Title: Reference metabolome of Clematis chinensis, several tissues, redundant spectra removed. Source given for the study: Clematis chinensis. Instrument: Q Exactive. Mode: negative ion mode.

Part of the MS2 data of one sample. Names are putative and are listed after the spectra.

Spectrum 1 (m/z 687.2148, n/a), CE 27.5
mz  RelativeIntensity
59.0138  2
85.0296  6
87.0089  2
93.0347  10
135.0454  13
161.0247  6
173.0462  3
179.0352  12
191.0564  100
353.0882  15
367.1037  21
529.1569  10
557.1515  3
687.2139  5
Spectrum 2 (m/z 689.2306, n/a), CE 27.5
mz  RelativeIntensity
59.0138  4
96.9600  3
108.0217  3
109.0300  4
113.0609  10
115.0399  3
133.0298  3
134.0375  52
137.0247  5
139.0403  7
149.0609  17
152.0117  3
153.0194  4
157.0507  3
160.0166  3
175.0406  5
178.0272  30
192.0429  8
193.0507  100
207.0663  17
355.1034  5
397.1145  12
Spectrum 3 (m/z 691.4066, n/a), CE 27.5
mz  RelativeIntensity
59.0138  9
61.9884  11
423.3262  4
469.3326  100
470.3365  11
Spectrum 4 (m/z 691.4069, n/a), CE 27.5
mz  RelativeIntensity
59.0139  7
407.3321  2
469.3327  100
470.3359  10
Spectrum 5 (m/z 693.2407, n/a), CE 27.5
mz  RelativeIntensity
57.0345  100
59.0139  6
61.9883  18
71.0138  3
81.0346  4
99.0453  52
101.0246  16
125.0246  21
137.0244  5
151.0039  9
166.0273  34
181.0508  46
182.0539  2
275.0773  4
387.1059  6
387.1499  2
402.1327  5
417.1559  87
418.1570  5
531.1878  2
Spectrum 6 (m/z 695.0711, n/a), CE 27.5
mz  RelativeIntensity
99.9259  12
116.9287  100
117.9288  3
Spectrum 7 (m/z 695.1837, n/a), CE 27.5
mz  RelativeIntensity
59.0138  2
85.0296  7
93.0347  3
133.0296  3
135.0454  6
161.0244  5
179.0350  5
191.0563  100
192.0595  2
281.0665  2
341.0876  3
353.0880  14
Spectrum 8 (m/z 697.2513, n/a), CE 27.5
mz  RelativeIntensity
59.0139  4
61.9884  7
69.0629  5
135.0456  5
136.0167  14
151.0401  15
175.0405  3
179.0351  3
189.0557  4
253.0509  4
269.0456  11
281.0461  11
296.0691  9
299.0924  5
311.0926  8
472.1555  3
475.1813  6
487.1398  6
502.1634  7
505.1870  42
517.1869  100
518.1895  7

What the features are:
1 (687.2148): C30H39O18- fits the precursor and fragments; [M-H]- of C30H40O18. Structure not assigned.
Peaks:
687.2139 C30H39O18- (precursor)
529.1569 C23H29O14-
367.1037 C17H19O9-
353.0882 C16H17O9-
191.0564 C7H11O6-
179.0352 C9H7O4-
161.0247 C9H5O3-
135.0454 C8H7O2-
93.0347 C6H5O-
85.0296 C4H5O2-
2 (689.2306): The ion is C30H41O18-.
Peaks:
397.1145 C18H21O10-
355.1034 C16H19O9-
207.0663 C11H11O4-
193.0507 C10H9O4-
178.0272 C9H6O4-•
175.0406 C10H7O3-
153.0194 C7H5O4-
149.0609 C9H9O2-
139.0403 C7H7O3-
137.0247 C7H5O3-
134.0375 C8H6O2-•
113.0609 C6H9O2-
109.0300 C6H5O2-
59.0138 C2H3O2-
3 (691.4066): The ion is C38H59O11-. Estimated probability 0.98.
Peaks:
469.3326 C30H45O4-
59.0138 C2H3O2-
4 (691.4069): Ion C38H59O11-, likely [M+CH3COO]- of C36H56O9; structure open. Estimated probability 0.94.
Peaks:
469.3327 C30H45O4-
59.0139 C2H3O2-
5 (693.2407): The ion is C33H41O16-.
Peaks:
417.1559 C22H25O8-
181.0508 C9H9O4-
166.0273 C8H6O4-•
137.0244 C7H5O3-
125.0246 C6H5O3-
101.0246 C4H5O3-
99.0453 C5H7O2-
59.0139 C2H3O2-
57.0345 C3H5O-
6 (695.0711): No confident match or formula.
7 (695.1837): Ion C31H35O18-, likely [M-H]- of C31H36O18; structure open. Estimated probability 0.77.
Peaks:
353.0880 C16H17O9-
191.0563 C7H11O6-
179.0350 C9H7O4-
161.0244 C9H5O3-
135.0454 C8H7O2-
85.0296 C4H5O2-
8 (697.2513): Ion C36H41O14-, likely [M-H]- of C36H42O14; structure open.
Possible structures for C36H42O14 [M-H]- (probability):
COc1cc(C2Oc3c(OC)cc(C4OCC5C(c6ccc(OC7OC(CO)C(O)C(O)C7O)c(OC)c6)OCC45)cc3C2CO)ccc1O (in silico) (0.11)
COc1cc(C2Oc3c(OC)cc(C4OCC5C(c6ccc(O)c(OC)c6)OCC45)cc3C2COC2OC(CO)C(O)C(O)C2O)ccc1O (in silico) (0.03)
not listed (0.86)
Peaks:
517.1869 C30H29O8-
505.1870 C29H29O8-
487.1398 C28H23O8-
475.1813 C21H31O12-
311.0926 C18H15O5-
299.0924 C17H15O5-
281.0461 C16H9O5-
269.0456 C15H9O5-
189.0557 C11H9O3-
151.0401 C8H7O3-
136.0167 C7H4O3-•
135.0456 C8H7O2-
